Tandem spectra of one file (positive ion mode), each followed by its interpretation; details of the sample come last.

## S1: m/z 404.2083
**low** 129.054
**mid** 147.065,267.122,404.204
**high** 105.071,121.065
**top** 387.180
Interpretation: C22H30NO6+; most likely C22H26O6 as [M+NH4]+. No structure assigned. RT = 30 s.
Peak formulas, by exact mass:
- 404.204 precursor
- 387.180 C22H27O6+ loss of NH3
- 267.122 C14H19O5+ loss of C8H11NO
- 147.065 C6H11O4+
- 129.054 C6H9O3+
- 121.065 C8H9O+
Ranked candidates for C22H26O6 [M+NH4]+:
- 47% Cc1ccc(C2OC3COC(c4ccc(C)cc4)OC3C(C(O)CO)O2)cc1
- 6% Cc1cccc(C2OC3COC(c4cccc(C)c4)OC3C(C(O)CO)O2)c1
- 5% Cc1ccccc1C1OC2COC(c3ccccc3C)OC2C(C(O)CO)O1
- 4% Cc1ccc(C2OCC(C3OC(c4ccc(C)cc4)OC3C(O)CO)O2)cc1
- 38% something else

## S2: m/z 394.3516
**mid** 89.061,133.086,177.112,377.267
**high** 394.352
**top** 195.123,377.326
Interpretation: C21H48NO5+; most likely C21H44O5 as [M+NH4]+. No structure assigned. Likely class: Organooxygen compounds. RT = 129 s.
Peak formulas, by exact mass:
- 394.352 precursor
- 377.326 C21H45O5+ loss of NH3
- 195.123 C8H19O5+ loss of C13H29N
Ranked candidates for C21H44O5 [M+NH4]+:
- 26% 2-[2-[2-(2-tridecoxyethoxy)ethoxy]ethoxy]ethanol, CCCCCCCCCCCCCOCCOCCOCCOCCO
- 3% 2-[2-[2-[2-(11-methyldodecoxy)ethoxy]ethoxy]ethoxy]ethanol, CC(C)CCCCCCCCCCOCCOCCOCCOCCO
- 71% something else

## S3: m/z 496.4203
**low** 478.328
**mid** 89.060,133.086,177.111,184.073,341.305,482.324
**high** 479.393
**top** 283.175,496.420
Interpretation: C26H58NO7+; most likely C26H54O7 as [M+NH4]+. No structure assigned. Likely class: Organooxygen compounds. RT = 153 s.
Peak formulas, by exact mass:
- 496.420 precursor
- 479.393 C26H55O7+ loss of NH3
- 283.175 C12H27O7+
Ranked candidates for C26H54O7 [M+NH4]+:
- 30% 3,6,9,12,15,18-Hexaoxadotriacontan-1-ol, CCCCCCCCCCCCCCOCCOCCOCCOCCOCCOCCO
- 7% CCCCCCCCCCCCC(C)OCCOCCOCCOCCOCCOCCO (in silico)
- 63% something else

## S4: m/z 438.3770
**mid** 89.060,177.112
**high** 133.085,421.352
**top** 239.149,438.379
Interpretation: C23H52NO6+; most likely C23H48O6 as [M+NH4]+. No structure assigned. Likely class: Organooxygen compounds. RT = 124 s.
Peak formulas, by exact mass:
- 438.379 precursor
- 421.352 C23H49O6+ loss of NH3
- 239.149 C10H23O6+ loss of C13H29N
Ranked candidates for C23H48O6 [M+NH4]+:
- 20% 2-[2-[2-[2-(2-tridecoxyethoxy)ethoxy]ethoxy]ethoxy]ethanol, CCCCCCCCCCCCCOCCOCCOCCOCCOCCO
- 8% CCCCCCCCCCCC(C)OCCOCCOCCOCCOCCO (in silico)
- 3% CC(C)CC(C)CCCC(C)CCOCCOCCOCCOCCOCCO
- 69% something else

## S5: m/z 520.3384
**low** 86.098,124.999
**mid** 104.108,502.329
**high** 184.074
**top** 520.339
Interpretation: Fragments are those of a lysophosphatidylcholine. Mass fits LPC 18:2, C26H50NO7P, as [M+H]+. RT = 88 s.
Peak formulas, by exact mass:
- 520.339 precursor
- 502.329 C26H49NO6P+ loss of H2O
- 184.074 C5H15NO4P+
- 124.999 C2H6O4P+

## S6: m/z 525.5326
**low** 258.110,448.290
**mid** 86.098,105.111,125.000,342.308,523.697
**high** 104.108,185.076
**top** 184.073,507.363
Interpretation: Unassigned. RT = 144 s

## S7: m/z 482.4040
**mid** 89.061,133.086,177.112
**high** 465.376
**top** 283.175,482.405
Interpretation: C25H56NO7+; most likely C25H52O7 as [M+NH4]+. No structure assigned. Likely class: Organooxygen compounds. RT = 129 s.
Peak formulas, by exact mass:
- 482.405 precursor
- 465.376 C25H53O7+ loss of NH3
- 283.175 C12H27O7+ loss of C13H29N
Ranked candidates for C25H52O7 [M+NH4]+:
- 22% CCCCCCCCCCCCCOCCOCCOCCOCCOCCOCCO
- 10% CCCCCCCCCCCC(C)OCCOCCOCCOCCOCCOCCO (in silico)
- 68% something else

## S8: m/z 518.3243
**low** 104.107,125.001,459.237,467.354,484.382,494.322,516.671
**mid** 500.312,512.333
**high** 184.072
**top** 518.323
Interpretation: Level 3: LPC 18:3 | C26H48NO7P | [M+H]+. RT = 69 s.
Peak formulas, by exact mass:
- 518.323 precursor
- 500.312 C26H47NO6P+ loss of H2O
- 184.072 C5H15NO4P+
- 125.001 C2H6O4P+
- 104.107 C5H14NO+

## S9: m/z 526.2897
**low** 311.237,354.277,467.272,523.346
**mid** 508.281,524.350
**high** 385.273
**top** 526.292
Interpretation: [M+H]+ of LPE 22:6, C27H44NO7P (rule-based lipid annotation). RT = 82 s.
Peak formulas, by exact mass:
- 526.292 precursor
- 508.281 C27H43NO6P+ loss of H2O
- 385.273 C25H37O3+ loss of C2H8NO4P
- 311.237 C22H31O+

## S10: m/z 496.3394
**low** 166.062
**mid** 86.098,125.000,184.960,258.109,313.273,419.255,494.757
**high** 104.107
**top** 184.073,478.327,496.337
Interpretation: lysophosphatidylcholine; LPC 16:0; C24H50NO7P; [M+H]+. RT = 93 s.
Peak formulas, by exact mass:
- 496.337 precursor
- 478.327 C24H49NO6P+ loss of H2O
- 419.255 C21H40O6P+ loss of C3H11NO
- 313.273 C19H37O3+ loss of C5H14NO4P
- 258.109 C8H21NO6P+
- 184.073 C5H15NO4P+
- 166.062 C5H13NO3P+
- 125.000 C2H6O4P+
- 104.107 C5H14NO+

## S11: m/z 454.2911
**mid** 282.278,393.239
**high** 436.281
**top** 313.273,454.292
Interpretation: Lipid: LPE 16:0 (C21H44NO7P, [M+H]+). RT = 103 s.
Peak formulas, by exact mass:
- 454.292 precursor
- 436.281 C21H43NO6P+ loss of H2O
- 393.239 C19H38O6P+ loss of C2H7NO
- 313.273 C19H37O3+ loss of C2H8NO4P
- 282.278 C18H36NO+ loss of C3H9O6P

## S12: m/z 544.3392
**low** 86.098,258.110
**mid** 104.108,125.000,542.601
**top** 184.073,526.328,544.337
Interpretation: Lipid: LPC 20:4 (C28H50NO7P, [M+H]+). RT = 79 s.
Peak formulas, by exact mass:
- 544.337 precursor
- 526.328 C28H49NO6P+ loss of H2O
- 258.110 C8H21NO6P+
- 184.073 C5H15NO4P+
- 125.000 C2H6O4P+
- 104.108 C5H14NO+

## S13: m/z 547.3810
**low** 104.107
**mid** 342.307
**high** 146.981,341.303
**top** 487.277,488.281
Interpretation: No confident match or formula. RT = 137 s

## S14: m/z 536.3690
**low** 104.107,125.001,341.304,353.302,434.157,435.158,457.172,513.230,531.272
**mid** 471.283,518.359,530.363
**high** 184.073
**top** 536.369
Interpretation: Fragments are those of a lysophosphatidylcholine. Mass fits LPC 19:1, C27H54NO7P, as [M+H]+. RT = 130 s.
Peak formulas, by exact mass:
- 536.369 precursor
- 518.359 C27H53NO6P+ loss of H2O
- 341.304 C21H41O3+ loss of C6H14NO4P
- 184.073 C5H15NO4P+
- 104.107 C5H14NO+

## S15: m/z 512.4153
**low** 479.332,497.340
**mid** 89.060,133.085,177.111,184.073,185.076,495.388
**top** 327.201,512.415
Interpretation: C26H58NO8+; most likely C26H54O8 as [M+NH4]+. No structure assigned. Likely class: Organooxygen compounds. RT = 99 s.
Peak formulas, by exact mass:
- 512.415 precursor
- 495.388 C26H55O8+ loss of NH3
- 327.201 C14H31O8+ loss of C12H27N
- 184.073 C9H12O4+•
- 177.111 C8H17O4+
- 133.085 C6H13O3+
- 89.060 C4H9O2+
Ranked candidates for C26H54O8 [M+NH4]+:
- 18% Dodecylheptaglycol, CCCCCCCCCCCCOCCOCCOCCOCCOCCOCCOCCO
- 7% CCCCCCCCCCC(C)OCCOCCOCCOCCOCCOCCOCCO (in silico)
- 6% CCCCCCCC(CCCC)OCCOCCOCCOCCOCCOCCOCCO
- 69% something else

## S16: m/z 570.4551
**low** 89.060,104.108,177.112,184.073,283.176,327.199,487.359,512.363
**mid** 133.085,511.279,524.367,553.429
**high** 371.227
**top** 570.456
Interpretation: C29H64NO9+; most likely C29H60O9 as [M+NH4]+. No structure assigned. RT = 125 s.
Peak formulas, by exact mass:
- 570.456 precursor
- 553.429 C29H61O9+ loss of NH3
- 371.227 C16H35O9+ loss of C13H29N
- 283.176 C12H27O7+
- 184.073 C9H12O4+•
- 177.112 C8H17O4+
- 133.085 C6H13O3+
- 89.060 C4H9O2+
Ranked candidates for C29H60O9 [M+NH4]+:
- 23% CCCCCCCCCCCC(C)OCCOCCOCCOCCOCCOCCOCCOCCO
- 6% CCCCCCCCCCCCCOCCOCCOCCOCCOCCOCCOCCOCCO
- 3% CCCCCCC(CCCCCC)OCCOCCOCCOCCOCCOCCOCCOCCO (in silico)
- 68% something else

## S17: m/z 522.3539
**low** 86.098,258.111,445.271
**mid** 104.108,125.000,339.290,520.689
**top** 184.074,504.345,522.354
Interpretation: Fragments are those of a lysophosphatidylcholine. Mass fits LPC 18:1, C26H52NO7P, as [M+H]+. RT = 104 s.
Peak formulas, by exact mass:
- 522.354 precursor
- 504.345 C26H51NO6P+ loss of H2O
- 445.271 C23H42O6P+ loss of C3H11NO
- 339.290 C21H39O3+ loss of C5H14NO4P
- 258.111 C8H21NO6P+
- 184.074 C5H15NO4P+
- 125.000 C2H6O4P+

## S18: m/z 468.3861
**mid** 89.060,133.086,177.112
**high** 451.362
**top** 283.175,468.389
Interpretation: C24H54NO7+; most likely C24H50O7 as [M+NH4]+. No structure assigned. Likely class: Organooxygen compounds. RT = 101 s.
Peak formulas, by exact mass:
- 468.389 precursor
- 451.362 C24H51O7+ loss of NH3
- 283.175 C12H27O7+ loss of C12H27N
Ranked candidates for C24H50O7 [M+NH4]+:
- 45% Hexaethylene glycol monododecyl ether, CCCCCCCCCCCCOCCOCCOCCOCCOCCOCCO
- 4% CCCCCCCCCCC(C)OCCOCCOCCOCCOCCOCCO (in silico)
- 3% CCCCCCCC(CCCC)OCCOCCOCCOCCOCCOCCO
- 48% something else

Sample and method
Sample origin: Mus musculus
Study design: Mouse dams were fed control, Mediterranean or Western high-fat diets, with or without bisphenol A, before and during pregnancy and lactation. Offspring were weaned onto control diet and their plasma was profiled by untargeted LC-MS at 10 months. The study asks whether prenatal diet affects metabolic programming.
Time: 10 months
Material: plasma
Treatment: maternal control diet, no BPA
Data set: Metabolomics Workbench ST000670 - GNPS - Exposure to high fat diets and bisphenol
